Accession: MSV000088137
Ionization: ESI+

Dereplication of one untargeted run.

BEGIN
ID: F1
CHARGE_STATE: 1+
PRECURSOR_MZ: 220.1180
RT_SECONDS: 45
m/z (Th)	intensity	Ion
203.092	137	C9H15O5+ (loss of NH3)
186.085	129
185.081	999	C9H13O4+ (loss of H2O + NH3)
167.070	400	C9H11O3+ (loss of 2 H2O + NH3)
149.060	266	C9H9O2+ (loss of H9NO3)
143.071	315	C7H11O3+ (loss of C2H7NO2)
139.076	173	C8H11O2+ (loss of CH7NO3)
125.060	184	C7H9O2+ (loss of C2H9NO3)
121.065	251	C8H9O+ (loss of CH9NO4)
81.034	174	C5H5O+
END
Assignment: The ion is C9H18NO5+. (p = 1.00)

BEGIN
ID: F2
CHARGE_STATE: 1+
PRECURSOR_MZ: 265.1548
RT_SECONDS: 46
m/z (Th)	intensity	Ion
265.155	999	C14H21N2O3+ precursor
166.086	220	C9H12NO2+ (loss of C5H9NO)
165.102	238	C9H13N2O+
123.092	16	C7H11N2+
122.071	58
101.060	138	C5H9O2+
96.044	29	C5H6NO+
83.049	32	C5H7O+
59.050	15	C3H7O+
55.055	93	C4H7+
END
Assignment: The ion is C14H21N2O3+. (p = 0.99)

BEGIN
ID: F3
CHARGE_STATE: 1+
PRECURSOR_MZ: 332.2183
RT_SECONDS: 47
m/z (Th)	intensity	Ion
213.160	234	C11H21N2O2+
199.181	116	C11H23N2O+
186.124	111	C8H16N3O2+
185.165	603	C10H21N2O+
162.076	141	C6H12NO4+
143.118	112	C7H15N2O+
125.024	145	C6H5O3+
86.097	999	C5H12N+
84.081	115	C5H10N+
72.081	683	C4H10N+
END
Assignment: Ion C15H30N3O5+, likely [M+H]+ of C15H29N3O5; structure open. (p = 0.97).
Structure candidates for C15H29N3O5 [M+H]+, most likely first: Leu-Val-Thr, CC(C)CC(N)C(=O)NC(C(=O)NC(C(=O)O)C(C)O)C(C)C: 0.09; Ile-Val-Thr, CCC(C)C(N)C(=O)NC(C(=O)NC(C(=O)O)C(C)O)C(C)C: 0.03; other: 0.88

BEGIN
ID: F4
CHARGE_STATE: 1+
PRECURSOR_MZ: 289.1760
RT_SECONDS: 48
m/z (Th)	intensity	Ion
289.176	999	C13H25N2O5+ precursor
159.076	270	C6H11N2O3+
144.102	84	C7H14NO2+
132.102	175	C6H14NO2+
131.082	502	C5H11N2O2+
101.060	262	C5H9O2+
86.097	246	C5H12N+
86.060	121	C4H8NO+
81.034	202	C5H5O+
70.066	87	C4H8N+
END
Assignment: The ion is C13H25N2O5+. (p = 0.93)

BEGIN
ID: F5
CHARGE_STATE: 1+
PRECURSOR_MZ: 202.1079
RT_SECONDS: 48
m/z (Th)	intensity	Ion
169.086	115
157.105	93
156.102	999	C8H14NO2+ (loss of CH2O2)
141.091	122	C8H13O2+ (loss of CH3NO2)
132.102	158	C6H14NO2+ (loss of C3H2O2)
112.076	513	C6H10NO+ (loss of C3H6O3)
109.065	149	C7H9O+ (loss of C2H7NO3)
86.097	85	C5H12N+
72.081	95	C4H10N+
69.070	79	C5H9+
END
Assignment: The ion is C9H16NO4+. (p = 0.99)

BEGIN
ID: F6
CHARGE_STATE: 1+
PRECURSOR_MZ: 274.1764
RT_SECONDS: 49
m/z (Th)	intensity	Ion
259.084	78
157.097	215	C7H13N2O2+
142.159	102	C9H20N+
130.123	600	C7H16NO+
130.106	76
129.103	999	C6H13N2O+
118.086	122	C5H12NO2+
86.097	80	C5H12N+
84.081	69	C5H10N+
72.081	378	C4H10N+
END
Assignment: Ion C12H24N3O4+, likely [M+H]+ of C12H23N3O4; structure open. (p = 0.96).
Structure candidates for C12H23N3O4 [M+H]+, most likely first: Gly-Val-Val, CC(C)C(NC(=O)C(NC(=O)CN)C(C)C)C(=O)O: 0.23; other: 0.77

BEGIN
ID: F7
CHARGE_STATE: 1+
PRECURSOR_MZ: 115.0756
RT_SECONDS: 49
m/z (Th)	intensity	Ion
115.076	75	C6H11O2+ precursor
97.065	54	C6H9O+ (loss of H2O)
91.057	17
79.054	24
73.065	136	C4H9O+ (loss of C2H2O)
70.074	61
70.065	72
69.070	999	C5H9+ (loss of CH2O2)
67.055	22
55.055	34
END
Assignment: Ion C6H11O2+, likely [M+H]+ of C6H10O2; structure open. (p = 0.99).
Structure candidates for C6H10O2 [M+H]+, most likely first: Caprolactone, O=C1CCCCCO1: 0.31; 5-Hexanolide, CC1CCCC(=O)O1: 0.05; Gamma-Caprolactone, CCC1CCC(=O)O1: 0.04; other: 0.60

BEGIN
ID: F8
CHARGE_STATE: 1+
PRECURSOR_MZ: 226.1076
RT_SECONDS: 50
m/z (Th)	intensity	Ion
226.107	999	C11H16NO4+ precursor
167.071	16
127.059	35
126.055	568	C6H8NO2+
116.071	19
101.060	271	C5H9O2+
83.049	54	C5H7O+
81.034	17
59.050	23
55.055	154	C4H7+
END
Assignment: The ion is C11H16NO4+. (p = 1.00)

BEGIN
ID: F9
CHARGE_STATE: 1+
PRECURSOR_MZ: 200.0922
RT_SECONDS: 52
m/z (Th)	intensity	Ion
200.092	242	C9H14NO4+ precursor
183.066	565	C9H11O4+ (loss of NH3)
165.055	442	C9H9O3+ (loss of H2O + NH3)
156.102	999	C8H14NO2+ (loss of CO2)
155.071	379	C8H11O3+ (loss of CH3NO)
154.086	328	C8H12NO2+ (loss of CH2O2)
137.060	352	C8H9O2+ (loss of CH5NO2)
128.951	204
112.076	312	C6H10NO+ (loss of C3H4O3)
86.060	258	C4H8NO+
END
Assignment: The ion is C9H14NO4+. (p = 0.95)

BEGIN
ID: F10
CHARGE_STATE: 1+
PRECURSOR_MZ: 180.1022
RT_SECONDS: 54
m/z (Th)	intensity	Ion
180.102	999	C10H14NO2+ precursor
150.091	166	C9H12NO+ (loss of CH2O)
139.039	146
136.076	177	C8H10NO+ (loss of C2H4O)
135.081	132	C9H11O+ (loss of CH3NO)
111.968	257
101.060	521	C5H9O2+ (loss of C5H5N)
85.028	211	C4H5O2+ (loss of C6H9N)
80.050	927	C5H6N+
55.055	301	C4H7+
END
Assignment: The ion is C10H14NO2+. (p = 0.99)

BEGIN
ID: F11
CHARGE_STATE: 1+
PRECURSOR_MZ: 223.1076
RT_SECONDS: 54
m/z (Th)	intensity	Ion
223.108	57	C11H15N2O3+ precursor
177.102	243	C10H13N2O+ (loss of CH2O2)
176.071	33	C10H10NO2+ (loss of CH5NO)
167.090	60
166.086	635	C9H12NO2+ (*NC(Cc1ccccc1)C(=O)O)
124.076	37
122.097	37	C8H12N+
121.084	82
120.081	999	C8H10N+ phenylalanine immonium
101.060	40	C5H9O2+
END
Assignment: Level 2: Glycyl-L-phenylalanine | C11H14N2O3 | [M+H]+ | NCC(=O)NC(Cc1ccccc1)C(=O)O

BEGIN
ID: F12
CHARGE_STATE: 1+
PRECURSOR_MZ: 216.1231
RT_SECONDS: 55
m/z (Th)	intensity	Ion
216.123	217	C10H18NO4+ precursor
199.116	87
198.113	787	C10H16NO3+ (loss of H2O)
142.050	801	C6H8NO3+ (loss of C4H10O)
130.050	316	C5H8NO3+ (loss of C5H10O)
121.065	999	C8H9O+ (loss of C2H9NO3)
114.055	610	C5H8NO2+
96.044	276	C5H6NO+
84.045	360	C4H6NO+
69.070	117	C5H9+
END
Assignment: Ion C10H18NO4+, likely [M+H]+ of C10H17NO4; structure open. (p = 0.98).
Structure candidates for C10H17NO4 [M+H]+, most likely first: CC(C)(O)CCN1C(=O)CCC1C(=O)O: 0.42; other: 0.58

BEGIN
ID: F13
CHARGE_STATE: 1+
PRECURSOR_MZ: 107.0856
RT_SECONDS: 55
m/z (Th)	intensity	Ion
107.086	896	C8H11+ precursor
105.070	448
95.049	57
92.062	34
92.058	85
91.054	999	C7H7+ (loss of CH4)
80.058	59
79.054	835	C6H7+ (loss of C2H4)
67.055	62	C5H7+ (loss of C3H4)
65.039	81	C5H5+ (loss of C3H6)
END
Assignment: The ion is C8H11+. (p = 1.00)

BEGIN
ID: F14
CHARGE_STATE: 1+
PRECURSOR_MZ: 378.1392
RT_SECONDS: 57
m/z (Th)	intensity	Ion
200.064	112
199.061	999	C9H11O5+
181.050	85	C9H9O4+
156.074	88
155.070	750	C8H11O3+
140.047	527	C7H8O3+•
123.044	163	C7H7O2+
116.071	66
95.049	71	C6H7O+
85.029	141	C4H5O2+
END
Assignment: Glucosyringic acid, COc1cc(C(=O)O)cc(OC)c1OC1OC(CO)C(O)C(O)C1O or a close isomer (C15H20O10, [M+NH4]+). (p = 0.92).
Structure candidates for C15H20O10 [M+NH4]+, most likely first: Glucosyringic acid, COc1cc(C(=O)O)cc(OC)c1OC1OC(CO)C(O)C(O)C1O: 0.40; Benzoic acid + 1O, 2MeO, O-Hex, COc1cc(C(=O)OC2OC(CO)C(O)C(O)C2O)cc(OC)c1O: 0.12; other: 0.48

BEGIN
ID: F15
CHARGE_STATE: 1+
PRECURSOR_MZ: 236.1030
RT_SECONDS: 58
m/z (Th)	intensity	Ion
236.103	999	C11H14N3O3+ precursor
219.096	79
218.092	649	C11H12N3O2+ (loss of H2O)
192.066	129	C10H10NO3+ (loss of CH4N2)
166.086	112	C9H12NO2+ (loss of C2H2N2O)
150.066	78	C7H8N3O+ (loss of C4H6O2)
142.050	35	C6H8NO3+ (loss of C5H6N2)
137.108	34	C8H13N2+ (loss of C3HNO3)
120.081	94	C8H10N+
87.044	36	C4H7O2+
END
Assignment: Ion C11H14N3O3+, likely [M+H]+ of C11H13N3O3; structure open. (p = 0.98).
Structure candidates for C11H13N3O3 [M+H]+, most likely first: 4-[(2-oxo-1,3-dihydrobenzimidazol-5-yl)amino]butanoic acid, O=C(O)CCCNc1ccc2[nH]c(=O)[nH]c2c1: 0.49; other: 0.51

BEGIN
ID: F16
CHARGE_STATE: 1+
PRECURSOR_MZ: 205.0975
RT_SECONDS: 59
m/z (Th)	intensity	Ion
205.097	18	C11H13N2O2+ precursor
189.074	136
188.071	999	C11H10NO2+ (loss of NH3)
170.060	41	C11H8NO+ (loss of H2O + NH3)
159.092	84	C10H11N2+ (loss of CH2O2)
147.064	84
146.060	807	C9H8NO+ (loss of C2H5NO)
144.081	132	C10H10N+ (loss of CH3NO2)
132.081	44	C9H10N+ (loss of C2H3NO2)
118.065	76	C8H8N+ (loss of C3H5NO2)
END
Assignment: Putatively Tryptophan (C11H12N2O2, [M+H]+): NC(Cc1c[nH]c2ccccc12)C(=O)O Could also be O=C(O)CNCc1c[nH]c2ccccc12.

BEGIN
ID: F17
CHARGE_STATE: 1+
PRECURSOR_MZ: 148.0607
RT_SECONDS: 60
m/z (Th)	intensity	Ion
148.061	66	C5H10NO4+ precursor
130.967	33
130.050	263	C5H8NO3+ (loss of H2O)
105.034	84
102.055	326	C4H8NO2+ (loss of CH2O2)
88.039	48
85.048	49
84.081	41
84.045	999	C4H6NO+ (loss of CH2O2 + H2O)
56.050	30	C3H6N+ (loss of C2H4O4)
END
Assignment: Putatively glutamic acid (C5H9NO4, [M+H]+): C(=O)(O)C(N)CCC(=O)O

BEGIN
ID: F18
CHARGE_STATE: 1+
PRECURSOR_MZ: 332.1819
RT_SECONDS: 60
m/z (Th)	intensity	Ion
201.087	274	C8H13N2O4+
199.181	196	C11H23N2O+
187.108	999	C8H15N2O3+
173.092	464	C7H13N2O3+
159.092	169	C10H11N2+
155.082	199	C7H11N2O2+
132.102	172	C6H14NO2+
102.055	271	C4H8NO2+
86.097	671	C5H12N+
72.081	402	C4H10N+
END
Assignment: Ion C14H26N3O6+, likely [M+H]+ of C14H25N3O6; structure open. (p = 0.97).
Structure candidates for C14H25N3O6 [M+H]+, most likely first: Asp-Val-Val, CC(C)C(NC(=O)C(NC(=O)C(N)CC(=O)O)C(C)C)C(=O)O: 0.14; other: 0.86

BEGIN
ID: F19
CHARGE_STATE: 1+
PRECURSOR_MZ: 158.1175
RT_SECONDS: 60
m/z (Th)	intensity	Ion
158.118	347	C8H16NO2+ precursor
141.111	101
140.107	999	C8H14NO+ (loss of H2O)
128.951	164
125.003	243
113.964	311
112.112	147	C7H14N+ (loss of CH2O2)
106.992	255
99.044	101	C5H7O2+ (loss of C3H9N)
55.935	118
END
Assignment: The ion is C8H16NO2+. (p = 1.00)

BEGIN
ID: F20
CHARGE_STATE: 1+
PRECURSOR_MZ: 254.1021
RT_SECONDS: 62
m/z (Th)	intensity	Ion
254.102	439	C12H16NO5+ precursor
235.144	377
160.076	840	C10H10NO+ (loss of C2H6O4)
154.050	999	C7H8NO3+
140.035	883	C6H6NO3+
136.076	399	C8H10NO+
133.086	216	C6H13O3+
103.039	202	C4H7O3+
101.060	390	C5H9O2+
89.060	375	C4H9O2+
END
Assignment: Ion C12H16NO5+, likely [M+H]+ of C12H15NO5; structure open. (p = 0.95)

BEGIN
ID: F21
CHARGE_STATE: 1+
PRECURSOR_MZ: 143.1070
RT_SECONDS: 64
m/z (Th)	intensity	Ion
143.107	170	C8H15O2+ precursor
125.096	416	C8H13O+ (loss of H2O)
107.086	593	C8H11+ (loss of 2 H2O)
97.101	252	C7H13+ (loss of CH2O2)
85.065	535	C5H9O+ (loss of C3H6O)
84.960	141
73.065	143	C4H9O+ (loss of C4H6O)
71.049	999	C4H7O+ (loss of C4H8O)
57.070	125	C4H9+ (loss of C4H6O2)
55.055	161	C4H7+ (loss of C4H8O2)
END
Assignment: The ion is C8H15O2+. (p = 1.00)

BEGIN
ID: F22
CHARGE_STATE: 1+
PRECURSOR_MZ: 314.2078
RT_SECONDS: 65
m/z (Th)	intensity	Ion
314.207	999	C15H28N3O4+ precursor
268.202	338	C14H26N3O2+ (loss of CH2O2)
171.149	187	C9H19N2O+
170.118	371	C9H16NO2+
156.077	195	C6H10N3O2+
149.060	140	C9H9O2+
116.071	516	C5H10NO2+
110.071	463	C5H8N3+
72.081	337	C4H10N+
70.065	282	C4H8N+
END
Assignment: Ion C15H28N3O4+, likely [M+H]+ of C15H27N3O4; structure open. (p = 0.94).
Structure candidates for C15H27N3O4 [M+H]+, most likely first: Val-Val-Pro, CC(C)C(N)C(=O)NC(C(=O)N1CCCC1C(=O)O)C(C)C: 0.16; other: 0.84

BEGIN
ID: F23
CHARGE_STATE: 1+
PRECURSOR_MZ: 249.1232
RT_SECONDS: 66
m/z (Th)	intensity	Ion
249.123	450	C13H17N2O3+ precursor
231.113	194	C13H15N2O2+ (loss of H2O)
213.055	158
178.087	728	C10H12NO2+ (loss of C3H5NO)
150.055	194	C8H8NO2+ (loss of C5H9NO)
120.081	999	C8H10N+
102.055	428	C4H8NO2+
101.060	194	C5H9O2+
95.049	176	C6H7O+
81.034	130	C5H5O+
END
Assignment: Ion C13H17N2O3+, likely [M+H]+ of C13H16N2O3; structure open. (p = 0.70)

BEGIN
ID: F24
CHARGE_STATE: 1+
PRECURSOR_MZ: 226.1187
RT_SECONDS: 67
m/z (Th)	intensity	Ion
226.119	655	C10H16N3O3+ precursor
209.112	93
208.108	999	C10H14N3O2+ (loss of H2O)
207.113	266
161.107	139
140.082	160	C6H10N3O+ (loss of C4H6O2)
126.055	357	C6H8NO2+
101.060	185	C5H9O2+
87.044	107	C4H7O2+
55.055	124	C4H7+
END
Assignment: Ion C10H16N3O3+, likely [M+H]+ of C10H15N3O3; structure open. (p = 0.90)

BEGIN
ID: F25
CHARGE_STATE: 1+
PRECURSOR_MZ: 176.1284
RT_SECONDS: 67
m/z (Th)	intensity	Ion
159.102	53	C8H15O3+ (loss of NH3)
142.095	94
141.091	999	C8H13O2+ (loss of H2O + NH3)
125.003	22
123.081	52	C8H11O+ (loss of 2 H2O + NH3)
99.081	51	C6H11O+ (loss of C2H7NO2)
98.068	45
97.065	738	C6H9O+ (loss of C2H9NO2)
95.086	35
81.070	55	C6H9+ (loss of C2H9NO3)
END
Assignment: Ion C8H18NO3+, likely [M+NH4]+ of C8H14O3; structure open. (p = 0.96).
Structure candidates for C8H14O3 [M+NH4]+, most likely first: 5-ethyl-5-[(1R)-1-hydroxyethyl]oxolan-2-one, CCC1(C(C)O)CCC(=O)O1: 0.05; 4-ethyl-5-oxohexanoic acid, CCC(CCC(=O)O)C(C)=O: 0.05; 6-(1-hydroxyethyl)-5-methyloxan-2-one, CC(O)C1OC(=O)CCC1C: 0.04; other: 0.86

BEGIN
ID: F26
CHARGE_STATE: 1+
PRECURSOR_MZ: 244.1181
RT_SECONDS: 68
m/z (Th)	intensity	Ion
244.118	153	C11H18NO5+ precursor
226.107	234	C11H16NO4+ (loss of H2O)
199.117	92
199.108	164
198.113	999	C10H16NO3+ (loss of CH2O2)
180.102	144	C10H14NO2+ (loss of CH2O2 + H2O)
152.107	169	C9H14NO+ (loss of C2H4O4)
138.092	344	C8H12NO+
121.065	96	C8H9O+
86.097	97	C5H12N+
END
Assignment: Ion C11H18NO5+, likely [M+H]+ of C11H17NO5; structure open. (p = 0.94).
Structure candidates for C11H17NO5 [M+H]+, most likely first: O=C(O)CCCC(C(=O)O)N1CCCCC1=O (in silico): 0.08; CC(C)C(NC(=O)CC=CCC(=O)O)C(=O)O (in silico): 0.05; other: 0.87

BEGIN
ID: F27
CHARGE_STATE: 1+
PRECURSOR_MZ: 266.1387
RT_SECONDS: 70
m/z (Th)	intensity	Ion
266.139	999	C14H20NO4+ precursor
204.102	364	C12H14NO2+ (loss of C2H6O2)
204.066	321	C11H10NO3+ (loss of C3H10O)
202.123	326	C13H16NO+ (loss of CH2O2 + H2O)
176.107	492	C11H14NO+ (loss of C3H6O3)
166.086	422	C9H12NO2+
120.081	943	C8H10N+
101.060	573	C5H9O2+
96.044	239	C5H6NO+
74.060	204	C3H8NO+
END
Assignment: The ion is C14H20NO4+. (p = 0.99)

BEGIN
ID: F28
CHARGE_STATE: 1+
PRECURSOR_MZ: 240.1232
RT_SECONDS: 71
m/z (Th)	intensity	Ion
240.123	999	C12H18NO4+ precursor
223.108	100
222.112	84	C12H16NO3+ (loss of H2O)
197.129	61
196.097	77	C10H14NO3+ (loss of C2H4O)
176.108	53	C11H14NO+ (loss of CH2O2 + H2O)
140.071	544	C7H10NO2+
101.060	248	C5H9O2+
83.049	55	C5H7O+
55.055	129	C4H7+
END
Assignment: The ion is C12H18NO4+. (p = 0.93)

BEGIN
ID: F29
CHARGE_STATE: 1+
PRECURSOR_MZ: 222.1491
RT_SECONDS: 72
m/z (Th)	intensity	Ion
222.149	999	C13H20NO2+ precursor
176.107	16
176.071	17
169.086	18
124.076	18
123.100	50
122.097	481	C8H12N+
101.060	115	C5H9O2+
83.049	27	C5H7O+
55.055	74	C4H7+
END
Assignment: The ion is C13H20NO2+. (p = 0.99)

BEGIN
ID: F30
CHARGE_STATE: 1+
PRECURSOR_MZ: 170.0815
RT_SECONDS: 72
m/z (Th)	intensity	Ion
153.091	211
125.096	140
125.060	999	C7H9O2+ (loss of CH3NO)
124.076	568	C7H10NO+ (loss of CH2O2)
109.065	165	C7H9O+ (loss of CH3NO2)
107.086	201
100.112	213
97.065	168	C6H9O+ (loss of C2H3NO2)
87.044	229	C4H7O2+ (loss of C4H5NO)
84.045	295	C4H6NO+ (loss of C4H6O2)
END
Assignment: The ion is C8H12NO3+. (p = 0.99)

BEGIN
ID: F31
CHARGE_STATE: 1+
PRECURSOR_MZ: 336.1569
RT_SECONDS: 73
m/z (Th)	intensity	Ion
336.159	158	C16H22N3O5+ precursor
319.148	55
318.145	255	C16H20N3O4+ (loss of H2O)
300.135	165	C16H18N3O3+ (loss of 2 H2O)
277.138	152
276.134	999	C14H18N3O3+ (loss of C2H4O2)
272.140	61	C15H18N3O2+ (loss of CH2O2 + H2O)
258.124	349	C14H16N3O2+ (loss of C2H6O3)
246.124	167	C13H16N3O2+ (loss of C3H6O3)
180.102	66	C10H14NO2+
END
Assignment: Ion C16H22N3O5+, likely [M+H]+ of C16H21N3O5; structure open. (p = 0.93)

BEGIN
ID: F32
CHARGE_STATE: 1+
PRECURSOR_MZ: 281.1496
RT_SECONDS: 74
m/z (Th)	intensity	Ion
281.149	221	C14H21N2O4+ precursor
182.082	195	C9H12NO3+ (loss of C5H9NO)
165.055	114	C9H9O3+
163.123	127
136.076	99	C8H10NO+
120.081	58
118.086	89
101.060	90
72.081	999	C4H10N+
55.055	62	C4H7+
END
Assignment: [M+H]+ of C14H20N2O4. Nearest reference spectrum Val-Tyr, CC(C)C(N)C(=O)NC(Cc1ccc(O)cc1)C(=O)O; the fit is partial, so an isomer is as likely.

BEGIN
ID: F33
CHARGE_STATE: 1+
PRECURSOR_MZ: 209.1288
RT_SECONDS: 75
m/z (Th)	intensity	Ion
209.129	999	C11H17N2O2+ precursor
192.102	29	C11H14NO2+ (loss of NH3)
191.118	38	C11H15N2O+ (loss of H2O)
149.060	73	C9H9O2+ (loss of C2H8N2)
147.092	84	C9H11N2+ (loss of C2H6O2)
140.035	30
109.076	64	C6H9N2+
107.049	197	C7H7O+
105.034	31	C7H5O+
62.060	289	C2H8NO+
END
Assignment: The ion is C11H17N2O2+. (p = 0.95)

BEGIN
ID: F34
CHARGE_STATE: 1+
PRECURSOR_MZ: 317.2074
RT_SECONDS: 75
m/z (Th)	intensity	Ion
317.207	261	C15H29N2O5+ precursor
203.103	289	C8H15N2O4+
142.087	278	C7H12NO2+
130.087	589	C6H12NO2+
128.071	660	C6H10NO2+
116.071	144	C5H10NO2+
98.097	132	C6H12N+
87.044	108	C4H7O2+
86.097	151	C5H12N+
84.081	999	C5H10N+
END
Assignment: Ion C15H29N2O5+, likely [M+H]+ of C15H28N2O5; structure open. (p = 0.85)

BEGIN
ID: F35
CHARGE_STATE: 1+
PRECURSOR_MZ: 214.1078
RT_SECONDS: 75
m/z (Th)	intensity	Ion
214.108	257	C10H16NO4+ precursor
196.097	301	C10H14NO3+ (loss of H2O)
174.113	270
169.086	209	C9H13O3+ (loss of CH3NO)
168.102	340	C9H14NO2+ (loss of CH2O2)
156.102	711	C8H14NO2+ (loss of C2H2O2)
155.070	658	C8H11O3+ (loss of C2H5NO)
116.071	307	C5H10NO2+ (loss of C5H6O2)
99.044	299	C5H7O2+
98.060	999	C5H8NO+
END
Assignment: The ion is C10H16NO4+. (p = 1.00)

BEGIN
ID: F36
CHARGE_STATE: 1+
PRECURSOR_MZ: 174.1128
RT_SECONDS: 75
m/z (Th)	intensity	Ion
156.102	527	C8H14NO2+ (loss of H2O)
146.060	633
141.091	567
139.076	209	C8H11O2+ (loss of H2O + NH3)
130.065	343
125.003	112
114.092	92	C6H12NO+ (loss of C2H4O2)
111.081	129	C7H11O+ (loss of CH5NO2)
97.065	999	C6H9O+ (loss of C2H7NO2)
69.070	102	C5H9+
END
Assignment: The ion is C8H16NO3+. (p = 1.00)

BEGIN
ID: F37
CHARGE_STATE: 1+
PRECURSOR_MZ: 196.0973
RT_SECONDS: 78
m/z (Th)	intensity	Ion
196.097	999	C10H14NO3+ precursor
172.953	289
153.102	271
151.076	293	C9H11O2+ (loss of CH3NO)
137.060	199	C8H9O2+ (loss of C2H5NO)
133.065	308	C9H9O+ (loss of CH5NO2)
125.071	257
105.070	228	C8H9+ (loss of C2H5NO3)
96.044	302	C5H6NO+
85.028	203	C4H5O2+
END
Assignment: The ion is C10H14NO3+. (p = 0.99)

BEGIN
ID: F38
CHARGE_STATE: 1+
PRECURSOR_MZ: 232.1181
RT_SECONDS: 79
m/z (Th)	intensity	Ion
197.082	165	C10H13O4+ (loss of H2O + NH3)
132.102	204	C6H14NO2+
113.060	259	C6H9O2+
100.076	219	C5H10NO+
95.049	222	C6H7O+
90.055	162	C3H8NO2+
86.096	310	C5H12N+
81.034	320	C5H5O+
74.060	362	C3H8NO+
72.081	999	C4H10N+
END
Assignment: The ion is C10H18NO5+. (p = 0.99)
